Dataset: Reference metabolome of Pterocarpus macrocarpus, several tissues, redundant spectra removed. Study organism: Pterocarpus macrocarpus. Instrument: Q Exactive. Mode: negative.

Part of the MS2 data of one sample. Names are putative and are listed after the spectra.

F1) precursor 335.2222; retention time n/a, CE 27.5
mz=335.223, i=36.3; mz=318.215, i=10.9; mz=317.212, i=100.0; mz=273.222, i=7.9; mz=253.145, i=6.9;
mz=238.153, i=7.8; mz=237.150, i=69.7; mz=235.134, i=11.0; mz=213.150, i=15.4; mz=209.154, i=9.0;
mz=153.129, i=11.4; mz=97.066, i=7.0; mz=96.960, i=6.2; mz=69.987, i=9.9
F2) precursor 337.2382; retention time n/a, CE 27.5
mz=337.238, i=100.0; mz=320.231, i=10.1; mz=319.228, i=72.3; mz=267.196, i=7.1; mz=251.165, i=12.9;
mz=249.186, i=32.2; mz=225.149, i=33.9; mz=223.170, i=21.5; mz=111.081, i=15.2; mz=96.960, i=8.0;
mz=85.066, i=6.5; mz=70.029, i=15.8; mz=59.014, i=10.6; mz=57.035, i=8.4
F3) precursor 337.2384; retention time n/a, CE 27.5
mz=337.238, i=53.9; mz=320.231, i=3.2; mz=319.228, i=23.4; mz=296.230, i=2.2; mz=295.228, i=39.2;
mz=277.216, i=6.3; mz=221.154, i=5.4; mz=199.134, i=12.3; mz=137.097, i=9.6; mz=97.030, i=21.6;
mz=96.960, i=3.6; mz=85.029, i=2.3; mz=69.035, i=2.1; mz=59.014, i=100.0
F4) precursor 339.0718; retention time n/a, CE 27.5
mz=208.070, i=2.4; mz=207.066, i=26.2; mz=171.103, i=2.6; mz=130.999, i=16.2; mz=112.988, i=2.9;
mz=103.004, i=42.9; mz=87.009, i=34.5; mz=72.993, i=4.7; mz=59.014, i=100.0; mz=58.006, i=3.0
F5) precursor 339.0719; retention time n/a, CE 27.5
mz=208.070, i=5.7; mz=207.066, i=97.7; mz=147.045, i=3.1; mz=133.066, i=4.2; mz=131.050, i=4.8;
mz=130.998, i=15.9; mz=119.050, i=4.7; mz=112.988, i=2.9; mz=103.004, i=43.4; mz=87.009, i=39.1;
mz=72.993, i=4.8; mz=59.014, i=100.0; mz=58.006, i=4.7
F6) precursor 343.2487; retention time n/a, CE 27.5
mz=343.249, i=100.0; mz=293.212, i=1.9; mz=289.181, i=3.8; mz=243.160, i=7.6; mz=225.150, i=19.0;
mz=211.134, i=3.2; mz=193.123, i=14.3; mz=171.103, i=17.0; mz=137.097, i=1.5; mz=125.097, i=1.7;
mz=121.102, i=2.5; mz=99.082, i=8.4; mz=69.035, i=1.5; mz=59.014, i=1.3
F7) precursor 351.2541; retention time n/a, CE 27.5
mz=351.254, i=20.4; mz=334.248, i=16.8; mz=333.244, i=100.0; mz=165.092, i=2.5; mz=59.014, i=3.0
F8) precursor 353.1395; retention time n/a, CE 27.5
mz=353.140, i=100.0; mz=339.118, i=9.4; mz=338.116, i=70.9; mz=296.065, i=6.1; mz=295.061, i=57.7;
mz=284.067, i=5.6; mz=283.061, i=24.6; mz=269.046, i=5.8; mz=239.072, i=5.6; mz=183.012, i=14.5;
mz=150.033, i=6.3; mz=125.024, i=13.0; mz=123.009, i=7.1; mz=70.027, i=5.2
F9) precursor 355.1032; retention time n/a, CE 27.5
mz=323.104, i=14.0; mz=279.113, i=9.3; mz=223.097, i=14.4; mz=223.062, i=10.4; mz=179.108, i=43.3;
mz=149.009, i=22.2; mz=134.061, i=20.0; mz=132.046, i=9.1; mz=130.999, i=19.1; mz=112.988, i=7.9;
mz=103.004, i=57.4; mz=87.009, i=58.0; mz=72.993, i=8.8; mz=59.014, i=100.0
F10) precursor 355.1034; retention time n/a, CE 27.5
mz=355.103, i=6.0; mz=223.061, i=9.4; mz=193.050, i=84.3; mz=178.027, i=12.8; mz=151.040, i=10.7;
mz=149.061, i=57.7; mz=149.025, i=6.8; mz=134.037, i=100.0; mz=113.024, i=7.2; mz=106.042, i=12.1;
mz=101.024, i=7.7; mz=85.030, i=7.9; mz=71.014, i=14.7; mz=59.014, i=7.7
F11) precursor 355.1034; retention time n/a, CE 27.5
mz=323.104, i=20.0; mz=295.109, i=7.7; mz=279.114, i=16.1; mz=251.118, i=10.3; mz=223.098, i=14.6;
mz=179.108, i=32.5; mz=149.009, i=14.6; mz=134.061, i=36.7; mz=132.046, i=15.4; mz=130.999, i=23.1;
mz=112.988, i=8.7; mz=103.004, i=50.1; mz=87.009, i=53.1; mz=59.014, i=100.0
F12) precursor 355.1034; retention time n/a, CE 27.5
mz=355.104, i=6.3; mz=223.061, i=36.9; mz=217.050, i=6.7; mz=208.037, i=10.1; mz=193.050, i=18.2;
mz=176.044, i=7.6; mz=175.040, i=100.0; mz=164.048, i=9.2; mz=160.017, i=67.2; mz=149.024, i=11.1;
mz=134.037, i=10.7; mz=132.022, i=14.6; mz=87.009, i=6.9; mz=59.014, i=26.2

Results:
F1 (335.2222): Likely formula C20H32O4 ([M-H]-, ion C20H31O4-).
Structure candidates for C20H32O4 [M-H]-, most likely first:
PGB1, CCCCCC(O)C=CC1=C(CCCCCCC(=O)O)C(=O)CC1, p=0.09
other, p=0.91
Peak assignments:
335.223 = C20H31O4- precursor
317.212 = C20H29O3-
273.222 = C19H29O-
253.145 = C14H21O4-
237.150 = C14H21O3-
213.150 = C12H21O3-
209.154 = C13H21O2-
153.129 = C10H17O-
97.066 = C6H9O-
F2 (337.2382): Ion formula C20H33O4-; adduct and structure open.
Peak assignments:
337.238 = C20H33O4- precursor
319.228 = C20H31O3-
249.186 = C16H25O2-
225.149 = C13H21O3-
111.081 = C7H11O-
85.066 = C5H9O-
59.014 = C2H3O2-
57.035 = C3H5O-
F3 (337.2384): Ion formula C20H33O4-; adduct and structure open.
Peak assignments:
337.238 = C20H33O4- precursor
319.228 = C20H31O3-
295.228 = C18H31O3-
221.154 = C14H21O2-
199.134 = C11H19O3-
137.097 = C9H13O-
97.030 = C5H5O2-
59.014 = C2H3O2-
F4 (339.0718): Likely formula C15H16O9 ([M-H]-, ion C15H15O9-).
Peak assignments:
207.066 = C11H11O4-
130.999 = C4H3O5-
103.004 = C3H3O4-
87.009 = C3H3O3-
72.993 = C2HO3-
59.014 = C2H3O2-
F5 (339.0719): Likely formula C15H16O9 ([M-H]-, ion C15H15O9-).
Peak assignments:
207.066 = C11H11O4-
133.066 = C9H9O-
131.050 = C9H7O-
130.998 = C4H3O5-
119.050 = C8H7O-
103.004 = C3H3O4-
87.009 = C3H3O3-
72.993 = C2HO3-
59.014 = C2H3O2-
F6 (343.2487): Likely formula C19H36O5 ([M-H]-, ion C19H35O5-).
Structure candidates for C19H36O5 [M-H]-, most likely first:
9,13-dihydroxy-12-methoxyoctadec-10-enoic acid, CCCCCC(O)C(C=CC(O)CCCCCCCC(=O)O)OC, p=0.30
9,13-dihydroxy-10-methoxyoctadec-11-enoic acid, CCCCCC(O)C=CC(OC)C(O)CCCCCCCC(=O)O, p=0.05
12,13-dihydroxy-11-methoxy-9-octadecenoic acid, CCCCCC(O)C(O)C(C=CCCCCCCCC(=O)O)OC, p=0.04
other, p=0.61
Peak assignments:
343.249 = C19H35O5- precursor
293.212 = C18H29O3-
225.150 = C13H21O3-
211.134 = C12H19O3-
171.103 = C9H15O3-
137.097 = C9H13O-
125.097 = C8H13O-
121.102 = C9H13-
99.082 = C6H11O-
69.035 = C4H5O-
59.014 = C2H3O2-
F7 (351.2541): Likely formula C21H36O4 ([M-H]-, ion C21H35O4-).
Peak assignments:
351.254 = C21H35O4- precursor
333.244 = C21H33O3-
F8 (353.1395): Likely formula C21H22O5 ([M-H]-, ion C21H21O5-).
Peak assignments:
353.140 = C21H21O5- precursor
338.116 = C20H18O5-•
295.061 = C17H11O5-
269.046 = C15H9O5-
239.072 = C15H11O3-
125.024 = C6H5O3-
F9 (355.1032): Likely formula C16H20O9 ([M-H]-, ion C16H19O9-).
Peak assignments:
223.097 = C12H15O4-
223.062 = C11H11O5-
179.108 = C11H15O2-
149.009 = C4H5O6-
130.999 = C4H3O5-
112.988 = C4HO4-
103.004 = C3H3O4-
87.009 = C3H3O3-
72.993 = C2HO3-
59.014 = C2H3O2-
F10 (355.1034): Likely formula C16H20O9 ([M-H]-, ion C16H19O9-).
Peak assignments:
355.103 = C16H19O9- precursor
223.061 = C11H11O5-
193.050 = C10H9O4-
178.027 = C9H6O4-•
151.040 = C8H7O3-
149.061 = C9H9O2-
149.025 = C8H5O3-
134.037 = C8H6O2-•
113.024 = C5H5O3-
106.042 = C7H6O-•
101.024 = C4H5O3-
85.030 = C4H5O2-
71.014 = C3H3O2-
59.014 = C2H3O2-
F11 (355.1034): Likely formula C16H20O9 ([M-H]-, ion C16H19O9-).
Peak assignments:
223.098 = C12H15O4-
179.108 = C11H15O2-
149.009 = C4H5O6-
130.999 = C4H3O5-
112.988 = C4HO4-
103.004 = C3H3O4-
87.009 = C3H3O3-
59.014 = C2H3O2-
F12 (355.1034): Likely formula C16H20O9 ([M-H]-, ion C16H19O9-).
Structure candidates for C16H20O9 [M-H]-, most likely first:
COc1cc(C=CC(=O)OC2C(O)OC(CO)C(O)C2O)ccc1O, p=0.47
HY-N2723, COc1cc(C=CC(=O)OCC2OC(O)C(O)C(O)C2O)ccc1O, p=0.04
Feruloyl Hexoside, COc1cc(C=CC(=O)OC2OC(CO)C(O)C(O)C2O)ccc1O, p=0.04
other, p=0.45
Peak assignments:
355.104 = C16H19O9- precursor
223.061 = C11H11O5-
208.037 = C10H8O5-•
193.050 = C10H9O4-
175.040 = C10H7O3-
149.024 = C8H5O3-
134.037 = C8H6O2-•
87.009 = C3H3O3-
59.014 = C2H3O2-
